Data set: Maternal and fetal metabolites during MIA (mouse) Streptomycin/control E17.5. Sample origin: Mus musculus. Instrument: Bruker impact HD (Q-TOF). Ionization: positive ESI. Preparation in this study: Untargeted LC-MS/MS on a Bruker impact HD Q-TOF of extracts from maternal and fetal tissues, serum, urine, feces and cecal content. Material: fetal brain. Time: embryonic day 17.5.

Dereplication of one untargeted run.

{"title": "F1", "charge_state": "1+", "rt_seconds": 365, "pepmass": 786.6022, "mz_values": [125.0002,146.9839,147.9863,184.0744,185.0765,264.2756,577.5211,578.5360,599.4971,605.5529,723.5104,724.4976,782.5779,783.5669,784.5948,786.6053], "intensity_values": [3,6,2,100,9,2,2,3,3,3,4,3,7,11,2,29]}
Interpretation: Composition C44H85NO8P+; not identified further. Class: Glycerophospholipids.
Peaks: 146.9839 = C4H4O4P+ | 184.0744 = C5H15NO4P+ | 786.6053 = C44H85NO8P+ (precursor)

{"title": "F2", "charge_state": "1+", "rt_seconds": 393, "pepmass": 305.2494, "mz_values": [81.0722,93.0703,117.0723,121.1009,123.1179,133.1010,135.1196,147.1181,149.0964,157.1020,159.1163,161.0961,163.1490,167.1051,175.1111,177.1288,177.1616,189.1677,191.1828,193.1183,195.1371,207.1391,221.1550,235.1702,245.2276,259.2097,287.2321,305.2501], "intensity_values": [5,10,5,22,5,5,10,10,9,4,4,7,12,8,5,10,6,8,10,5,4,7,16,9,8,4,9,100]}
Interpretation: Composition C20H33O2+; not identified further.
Peaks: 93.0703 = C7H9+ | 121.1009 = C9H13+ | 123.1179 = C9H15+ | 133.1010 = C10H13+ | 147.1181 = C11H15+ | 149.0964 = C10H13O+ | 157.1020 = C12H13+ | 161.0961 = C11H13O+ | 163.1490 = C12H19+ | 177.1288 = C12H17O+ | 207.1391 = C13H19O2+ (C7H14 lost) | 221.1550 = C14H21O2+ (C6H12 lost) | 235.1702 = C15H23O2+ (C5H10 lost) | 245.2276 = C18H29+ (C2H4O2 lost) | 305.2501 = C20H33O2+ (precursor)

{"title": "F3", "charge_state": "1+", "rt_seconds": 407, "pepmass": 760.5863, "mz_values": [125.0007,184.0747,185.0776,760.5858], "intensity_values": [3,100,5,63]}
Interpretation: Likely formula C42H82NO8P ([M+H]+, ion C42H83NO8P+).
Peaks: 184.0747 = C5H15NO4P+ | 760.5858 = C42H83NO8P+ (precursor)

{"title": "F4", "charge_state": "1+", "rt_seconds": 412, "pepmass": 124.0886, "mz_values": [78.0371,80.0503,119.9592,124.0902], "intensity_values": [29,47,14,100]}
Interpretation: Composition C6H10N3+; not identified further.
Peaks: 80.0503 = C5H6N+ (CH4N2 lost)

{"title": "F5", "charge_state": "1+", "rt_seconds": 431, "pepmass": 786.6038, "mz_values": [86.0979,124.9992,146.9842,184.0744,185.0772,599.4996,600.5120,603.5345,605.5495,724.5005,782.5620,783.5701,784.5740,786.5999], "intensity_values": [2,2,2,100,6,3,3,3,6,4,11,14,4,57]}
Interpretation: Composition C44H85NO8P+; not identified further. Class: Glycerophospholipids.
Peaks: 184.0744 = C5H15NO4P+ | 786.5999 = C44H85NO8P+ (precursor)

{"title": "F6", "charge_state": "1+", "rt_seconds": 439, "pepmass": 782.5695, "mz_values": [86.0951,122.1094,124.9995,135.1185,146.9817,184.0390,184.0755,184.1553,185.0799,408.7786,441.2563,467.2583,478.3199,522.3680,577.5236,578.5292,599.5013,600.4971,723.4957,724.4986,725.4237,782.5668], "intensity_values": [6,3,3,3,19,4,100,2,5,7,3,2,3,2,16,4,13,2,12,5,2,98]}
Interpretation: Composition C42H82NNaO8P+; not identified further. Class: Glycerophospholipids.
Peaks: 146.9817 = C2H5NaO4P+ | 723.4957 = C39H73NaO8P+ (C3H9N lost) | 782.5668 = C42H82NNaO8P+ (precursor)

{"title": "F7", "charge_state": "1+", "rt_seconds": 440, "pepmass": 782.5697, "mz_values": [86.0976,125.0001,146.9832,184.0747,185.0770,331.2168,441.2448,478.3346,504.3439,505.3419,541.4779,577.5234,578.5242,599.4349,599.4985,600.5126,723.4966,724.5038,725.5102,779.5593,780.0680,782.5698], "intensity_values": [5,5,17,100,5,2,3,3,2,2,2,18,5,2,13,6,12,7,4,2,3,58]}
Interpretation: Composition C42H82NNaO8P+; not identified further.
Peaks: 86.0976 = C5H12N+ | 146.9832 = C2H5NaO4P+ | 723.4966 = C39H73NaO8P+ (C3H9N lost) | 782.5698 = C42H82NNaO8P+ (precursor)

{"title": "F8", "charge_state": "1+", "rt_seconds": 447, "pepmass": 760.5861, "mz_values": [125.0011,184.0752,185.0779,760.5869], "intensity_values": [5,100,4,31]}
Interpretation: Likely formula C42H82NO8P ([M+H]+, ion C42H83NO8P+). Class: Glycerophospholipids.
Peaks: 125.0011 = C2H6O4P+ | 760.5869 = C42H83NO8P+ (precursor)

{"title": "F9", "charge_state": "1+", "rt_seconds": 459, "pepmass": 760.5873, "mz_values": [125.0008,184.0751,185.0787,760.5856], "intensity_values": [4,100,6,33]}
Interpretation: Lipid: PC 34:1 (C42H82NO8P, [M+H]+).
Peaks: 184.0751 = C5H15NO4P+ | 760.5856 = C42H83NO8P+ (precursor)

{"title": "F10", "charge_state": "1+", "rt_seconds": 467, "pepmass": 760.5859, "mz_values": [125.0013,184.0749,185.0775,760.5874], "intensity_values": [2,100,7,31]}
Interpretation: Likely formula C42H82NO8P ([M+H]+, ion C42H83NO8P+).
Peaks: 184.0749 = C5H15NO4P+ | 760.5874 = C42H83NO8P+ (precursor)

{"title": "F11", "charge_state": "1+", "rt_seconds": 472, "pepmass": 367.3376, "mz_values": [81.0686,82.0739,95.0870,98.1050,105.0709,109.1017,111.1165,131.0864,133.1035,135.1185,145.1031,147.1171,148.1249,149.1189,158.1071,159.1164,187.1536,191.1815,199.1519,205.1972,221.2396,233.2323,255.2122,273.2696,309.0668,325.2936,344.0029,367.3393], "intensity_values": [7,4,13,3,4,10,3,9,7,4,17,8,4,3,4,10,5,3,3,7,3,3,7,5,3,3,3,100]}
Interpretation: Composition C27H43+; not identified further.
Peaks: 95.0870 = C7H11+ | 105.0709 = C8H9+ | 109.1017 = C8H13+ | 111.1165 = C8H15+ | 131.0864 = C10H11+ | 135.1185 = C10H15+ | 145.1031 = C11H13+ | 147.1171 = C11H15+ | 159.1164 = C12H15+ | 191.1815 = C14H23+ | 205.1972 = C15H25+ | 255.2122 = C19H27+ | 367.3393 = C27H43+ (precursor)

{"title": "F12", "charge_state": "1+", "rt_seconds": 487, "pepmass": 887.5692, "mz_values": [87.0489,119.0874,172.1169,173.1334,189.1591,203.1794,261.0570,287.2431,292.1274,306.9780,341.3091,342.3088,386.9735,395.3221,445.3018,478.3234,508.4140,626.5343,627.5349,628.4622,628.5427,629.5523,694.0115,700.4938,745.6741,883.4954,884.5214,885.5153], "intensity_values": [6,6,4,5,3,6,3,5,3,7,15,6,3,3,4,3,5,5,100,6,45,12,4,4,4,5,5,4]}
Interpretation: Likely formula C47H83O13P ([M+H]+, ion C47H84O13P+).
Peaks: 119.0874 = C9H11+ | 173.1334 = C13H17+ | 203.1794 = C15H23+ | 341.3091 = C21H41O3+ | 629.5523 = C41H73O4+

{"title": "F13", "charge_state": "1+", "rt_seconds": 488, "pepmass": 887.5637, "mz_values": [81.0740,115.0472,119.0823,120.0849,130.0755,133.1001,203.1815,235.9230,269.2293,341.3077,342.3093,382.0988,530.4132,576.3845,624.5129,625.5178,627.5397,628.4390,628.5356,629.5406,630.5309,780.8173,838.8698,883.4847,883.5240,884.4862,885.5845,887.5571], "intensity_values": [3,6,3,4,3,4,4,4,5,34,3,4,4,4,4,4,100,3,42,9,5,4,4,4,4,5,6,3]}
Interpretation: Likely formula C47H83O13P ([M+H]+, ion C47H84O13P+). Class: Glycerophospholipids.
Peaks: 269.2293 = C20H29+ | 341.3077 = C21H41O3+ | 627.5397 = C41H71O4+

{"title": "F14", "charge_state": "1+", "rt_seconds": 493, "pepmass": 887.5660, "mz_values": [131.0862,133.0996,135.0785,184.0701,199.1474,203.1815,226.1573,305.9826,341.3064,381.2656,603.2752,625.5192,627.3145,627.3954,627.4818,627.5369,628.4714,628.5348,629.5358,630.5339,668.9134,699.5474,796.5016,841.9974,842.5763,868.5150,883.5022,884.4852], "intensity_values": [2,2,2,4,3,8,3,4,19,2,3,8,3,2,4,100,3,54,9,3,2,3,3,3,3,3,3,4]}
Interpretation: Likely formula C47H83O13P ([M+H]+, ion C47H84O13P+).
Peaks: 203.1815 = C15H23+ | 341.3064 = C21H41O3+ | 627.5369 = C41H71O4+

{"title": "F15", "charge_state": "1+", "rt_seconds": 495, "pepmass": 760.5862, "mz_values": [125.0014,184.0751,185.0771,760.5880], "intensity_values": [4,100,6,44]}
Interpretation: [M+H]+ of PC 34:1, C42H82NO8P (rule-based lipid annotation). Only the total of carbons and double bonds is known.
Peaks: 184.0751 = C5H15NO4P+ | 760.5880 = C42H83NO8P+ (precursor)

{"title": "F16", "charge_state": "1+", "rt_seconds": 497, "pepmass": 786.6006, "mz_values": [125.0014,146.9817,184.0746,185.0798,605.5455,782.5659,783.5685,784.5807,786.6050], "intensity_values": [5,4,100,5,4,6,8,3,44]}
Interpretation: Composition C44H85NO8P+; not identified further.
Peaks: 125.0014 = C2H6O4P+ | 184.0746 = C5H15NO4P+ | 786.6050 = C44H85NO8P+ (precursor)

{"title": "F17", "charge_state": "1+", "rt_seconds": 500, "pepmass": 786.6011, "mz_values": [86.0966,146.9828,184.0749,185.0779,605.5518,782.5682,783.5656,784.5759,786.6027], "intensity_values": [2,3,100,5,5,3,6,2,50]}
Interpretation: Composition C44H85NO8P+; not identified further.
Peaks: 184.0749 = C5H15NO4P+ | 605.5518 = C39H73O4+ | 786.6027 = C44H85NO8P+ (precursor)

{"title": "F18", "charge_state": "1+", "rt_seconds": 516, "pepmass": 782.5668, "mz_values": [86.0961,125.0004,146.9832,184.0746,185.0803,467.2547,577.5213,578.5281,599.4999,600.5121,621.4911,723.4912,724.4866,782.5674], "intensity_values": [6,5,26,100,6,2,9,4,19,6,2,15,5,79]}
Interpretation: Composition C42H82NNaO8P+; not identified further.
Peaks: 86.0961 = C5H12N+ | 146.9832 = C2H5NaO4P+ | 724.4866 = C38H72NNaO8P+ (C4H10 lost) | 782.5674 = C42H82NNaO8P+ (precursor)

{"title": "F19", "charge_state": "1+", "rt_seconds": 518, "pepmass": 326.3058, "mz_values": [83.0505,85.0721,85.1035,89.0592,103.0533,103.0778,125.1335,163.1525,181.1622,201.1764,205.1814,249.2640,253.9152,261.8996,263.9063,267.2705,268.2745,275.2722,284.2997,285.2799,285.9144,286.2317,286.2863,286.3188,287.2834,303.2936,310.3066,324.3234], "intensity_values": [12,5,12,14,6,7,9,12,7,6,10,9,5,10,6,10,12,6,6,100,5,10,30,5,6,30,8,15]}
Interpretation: Composition C20H40NO2+; not identified further.
Peaks: 83.0505 = C5H7O+ | 125.1335 = C9H17+ | 267.2705 = C18H35O+ (C2H5NO lost) | 285.2799 = C18H37O2+ (C2H3N lost)

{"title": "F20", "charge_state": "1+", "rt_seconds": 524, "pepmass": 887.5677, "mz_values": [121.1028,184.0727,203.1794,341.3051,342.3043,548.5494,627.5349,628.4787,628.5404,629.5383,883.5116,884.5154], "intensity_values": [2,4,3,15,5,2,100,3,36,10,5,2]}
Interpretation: Likely formula C47H83O13P ([M+H]+, ion C47H84O13P+).
Peaks: 341.3051 = C21H41O3+ | 629.5383 = C37H73O7+
